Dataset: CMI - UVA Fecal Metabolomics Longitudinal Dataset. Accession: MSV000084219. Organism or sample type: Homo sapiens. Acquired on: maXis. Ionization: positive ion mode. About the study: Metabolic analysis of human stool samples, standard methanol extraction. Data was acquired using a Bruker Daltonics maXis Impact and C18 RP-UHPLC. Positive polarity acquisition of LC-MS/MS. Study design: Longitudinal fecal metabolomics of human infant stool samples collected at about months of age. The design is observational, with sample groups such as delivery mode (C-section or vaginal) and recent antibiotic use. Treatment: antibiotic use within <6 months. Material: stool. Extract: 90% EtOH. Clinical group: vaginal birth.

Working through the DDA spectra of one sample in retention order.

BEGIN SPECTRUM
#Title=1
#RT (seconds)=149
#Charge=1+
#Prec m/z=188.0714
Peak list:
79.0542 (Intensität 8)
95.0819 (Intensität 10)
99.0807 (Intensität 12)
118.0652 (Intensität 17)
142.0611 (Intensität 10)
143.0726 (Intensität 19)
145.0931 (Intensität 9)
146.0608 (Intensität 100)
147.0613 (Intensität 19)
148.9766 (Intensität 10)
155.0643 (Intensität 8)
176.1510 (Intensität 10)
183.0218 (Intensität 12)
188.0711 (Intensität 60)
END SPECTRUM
Ion formula C11H10NO2+; adduct and structure open.
Annotated peaks: 79.0542: C6H7+; 118.0652: C8H8N+; 146.0608: C9H8NO+; 188.0711: C11H10NO2+ (precursor)

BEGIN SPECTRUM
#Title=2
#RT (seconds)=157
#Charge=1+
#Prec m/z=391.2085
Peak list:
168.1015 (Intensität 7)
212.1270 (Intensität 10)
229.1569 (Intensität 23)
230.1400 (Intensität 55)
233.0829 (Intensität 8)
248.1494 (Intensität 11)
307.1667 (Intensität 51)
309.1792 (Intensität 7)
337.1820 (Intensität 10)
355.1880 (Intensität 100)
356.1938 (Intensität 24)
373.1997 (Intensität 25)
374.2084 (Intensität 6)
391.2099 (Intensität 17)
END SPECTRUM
Ion C17H31N2O8+, likely [M+H]+ of C17H30N2O8; structure open. Likely class: Carboxylic acids and derivatives.
Structure candidates for C17H30N2O8 [M+H]+, most likely first: CC(C)CC(NCC(=O)C(O)C(O)C(O)CO)C(=O)N1CCCC1C(=O)O (in silico), p=0.17; CCC(C)C(NCC(=O)C(O)C(O)C(O)CO)C(=O)N1CCCC1C(=O)O (in silico), p=0.03; other, p=0.80
Annotated peaks: 229.1569: C11H21N2O3+; 230.1400: C11H20NO4+; 248.1494: C11H22NO5+; 307.1667: C16H23N2O4+; 355.1880: C17H27N2O6+; 373.1997: C17H29N2O7+; 391.2099: C17H31N2O8+ (precursor)

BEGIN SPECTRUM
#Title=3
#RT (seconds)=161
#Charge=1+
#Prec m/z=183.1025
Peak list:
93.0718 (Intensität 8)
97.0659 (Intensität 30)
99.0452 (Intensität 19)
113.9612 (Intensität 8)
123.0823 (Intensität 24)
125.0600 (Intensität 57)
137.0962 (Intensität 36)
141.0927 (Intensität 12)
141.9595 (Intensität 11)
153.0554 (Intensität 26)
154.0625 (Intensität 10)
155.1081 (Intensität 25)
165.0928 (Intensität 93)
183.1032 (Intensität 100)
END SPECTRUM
Ion C10H15O3+, likely [M+H]+ of C10H14O3; structure open.
Annotated peaks: 97.0659: C6H9O+; 99.0452: C5H7O2+; 125.0600: C7H9O2+; 137.0962: C9H13O+; 141.0927: C8H13O2+; 153.0554: C8H9O3+; 154.0625: C8H10O3+•; 155.1081: C9H15O2+; 165.0928: C10H13O2+; 183.1032: C10H15O3+ (precursor)

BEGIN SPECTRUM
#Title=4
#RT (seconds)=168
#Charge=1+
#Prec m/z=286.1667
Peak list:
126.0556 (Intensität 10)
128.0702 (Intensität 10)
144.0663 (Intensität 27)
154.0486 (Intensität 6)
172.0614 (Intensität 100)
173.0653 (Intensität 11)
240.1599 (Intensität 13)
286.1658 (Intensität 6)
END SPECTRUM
Ion C14H24NO5+, likely [M+H]+ of C14H23NO5; structure open.
Annotated peaks: 126.0556: C6H8NO2+; 128.0702: C6H10NO2+; 144.0663: C6H10NO3+; 172.0614: C7H10NO4+; 240.1599: C13H22NO3+; 286.1658: C14H24NO5+ (precursor)

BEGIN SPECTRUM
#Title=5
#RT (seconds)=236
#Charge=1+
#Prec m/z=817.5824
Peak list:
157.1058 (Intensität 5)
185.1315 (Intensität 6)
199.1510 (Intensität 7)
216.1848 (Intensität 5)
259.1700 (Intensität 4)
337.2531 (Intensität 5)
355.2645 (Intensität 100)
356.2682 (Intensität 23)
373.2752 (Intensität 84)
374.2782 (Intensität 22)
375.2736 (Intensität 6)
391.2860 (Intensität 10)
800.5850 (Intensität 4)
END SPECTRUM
Ion formula C48H81O10+; adduct and structure open.
Structure candidates for C24H40O5 [2M+H]+, most likely first: cholic acid, CC(CCC(=O)O)C1CCC2C3C(O)CC4CC(O)CCC4(C)C3CC(O)C12C, p=0.30; other, p=0.70
Annotated peaks: 259.1700: C17H23O2+; 337.2531: C24H33O+; 355.2645: C24H35O2+; 373.2752: C24H37O3+; 375.2736: C20H39O6+; 391.2860: C24H39O4+

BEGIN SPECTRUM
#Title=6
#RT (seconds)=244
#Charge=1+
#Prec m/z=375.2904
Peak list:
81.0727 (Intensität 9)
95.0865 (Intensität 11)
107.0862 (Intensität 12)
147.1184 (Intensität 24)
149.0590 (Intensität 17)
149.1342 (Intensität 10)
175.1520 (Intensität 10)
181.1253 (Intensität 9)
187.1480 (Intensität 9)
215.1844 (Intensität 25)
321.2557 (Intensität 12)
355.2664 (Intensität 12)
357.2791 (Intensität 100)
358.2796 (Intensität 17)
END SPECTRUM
Ion formula C24H39O3+; adduct and structure open.
Annotated peaks: 95.0865: C7H11+; 107.0862: C8H11+; 147.1184: C11H15+; 149.1342: C11H17+; 187.1480: C14H19+; 357.2791: C24H37O2+

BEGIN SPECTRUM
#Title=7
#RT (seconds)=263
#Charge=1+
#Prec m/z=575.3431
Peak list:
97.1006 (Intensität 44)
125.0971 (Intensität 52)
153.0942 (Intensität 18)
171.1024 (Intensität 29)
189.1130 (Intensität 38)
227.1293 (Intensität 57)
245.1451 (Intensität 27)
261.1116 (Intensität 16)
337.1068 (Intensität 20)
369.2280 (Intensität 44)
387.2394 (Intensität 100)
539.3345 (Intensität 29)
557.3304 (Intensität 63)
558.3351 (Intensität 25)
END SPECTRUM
Ion C29H51O11+, likely [M+H]+ of C29H50O11; structure open.
Annotated peaks: 97.1006: C7H13+; 125.0971: C8H13O+; 171.1024: C9H15O3+; 189.1130: C9H17O4+; 227.1293: C12H19O4+; 369.2280: C20H33O6+; 387.2394: C20H35O7+

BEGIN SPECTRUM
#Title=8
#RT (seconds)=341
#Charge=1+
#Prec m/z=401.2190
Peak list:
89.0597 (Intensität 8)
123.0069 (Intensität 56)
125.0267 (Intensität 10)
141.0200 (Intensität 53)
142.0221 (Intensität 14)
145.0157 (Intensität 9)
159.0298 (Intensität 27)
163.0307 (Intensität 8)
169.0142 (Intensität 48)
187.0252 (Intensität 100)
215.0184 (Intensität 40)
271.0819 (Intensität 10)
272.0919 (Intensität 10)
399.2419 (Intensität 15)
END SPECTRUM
Ion C20H33O8+, likely [M+H]+ of C20H32O8; structure open.
Annotated peaks: 89.0597: C4H9O2+; 159.0298: C6H7O5+; 169.0142: C7H5O5+; 187.0252: C7H7O6+; 215.0184: C8H7O7+; 271.0819: C12H15O7+; 272.0919: C12H16O7+•

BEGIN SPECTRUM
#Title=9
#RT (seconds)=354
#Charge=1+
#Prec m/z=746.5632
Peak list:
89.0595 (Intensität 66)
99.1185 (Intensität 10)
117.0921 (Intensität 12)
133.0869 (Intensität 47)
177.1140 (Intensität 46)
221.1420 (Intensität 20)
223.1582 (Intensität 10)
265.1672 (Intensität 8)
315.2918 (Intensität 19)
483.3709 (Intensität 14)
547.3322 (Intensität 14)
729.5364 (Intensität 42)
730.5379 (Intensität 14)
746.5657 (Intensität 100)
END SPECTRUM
Ion formula C37H80NO13+; adduct and structure open.
Annotated peaks: 89.0595: C4H9O2+; 117.0921: C6H13O2+; 133.0869: C6H13O3+; 177.1140: C8H17O4+; 221.1420: C13H19NO2+•; 223.1582: C13H21NO2+•; 265.1672: C12H25O6+; 315.2918: C19H39O3+; 547.3322: C24H51O13+; 729.5364: C37H77O13+; 746.5657: C37H80NO13+ (precursor)

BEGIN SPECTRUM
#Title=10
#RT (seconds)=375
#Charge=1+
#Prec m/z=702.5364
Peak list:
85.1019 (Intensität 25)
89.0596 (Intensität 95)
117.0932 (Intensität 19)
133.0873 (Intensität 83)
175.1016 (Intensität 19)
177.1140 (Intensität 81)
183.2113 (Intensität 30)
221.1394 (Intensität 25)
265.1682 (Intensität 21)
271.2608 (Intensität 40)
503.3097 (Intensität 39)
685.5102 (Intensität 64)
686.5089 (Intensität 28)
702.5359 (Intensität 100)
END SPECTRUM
Ion formula C35H76NO12+; adduct and structure open.
Annotated peaks: 85.1019: C6H13+; 89.0596: C4H9O2+; 133.0873: C6H13O3+; 177.1140: C8H17O4+; 183.2113: C13H27+; 221.1394: C10H21O5+; 265.1682: C15H23NO3+•; 503.3097: C22H47O12+; 685.5102: C35H73O12+; 686.5089: C34H72NO12+; 702.5359: C35H76NO12+ (precursor)

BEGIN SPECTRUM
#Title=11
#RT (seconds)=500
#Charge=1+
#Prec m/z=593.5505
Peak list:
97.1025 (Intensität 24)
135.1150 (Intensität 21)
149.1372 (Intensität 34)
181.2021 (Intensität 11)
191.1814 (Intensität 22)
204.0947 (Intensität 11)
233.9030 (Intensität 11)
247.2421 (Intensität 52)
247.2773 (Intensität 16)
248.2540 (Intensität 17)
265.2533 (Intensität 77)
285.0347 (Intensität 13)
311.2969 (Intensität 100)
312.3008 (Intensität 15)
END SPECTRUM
Ion formula C38H73O4+; adduct and structure open.
Annotated peaks: 97.1025: C7H13+; 191.1814: C14H23+; 247.2421: C18H31+; 265.2533: C18H33O+; 311.2969: C20H39O2+
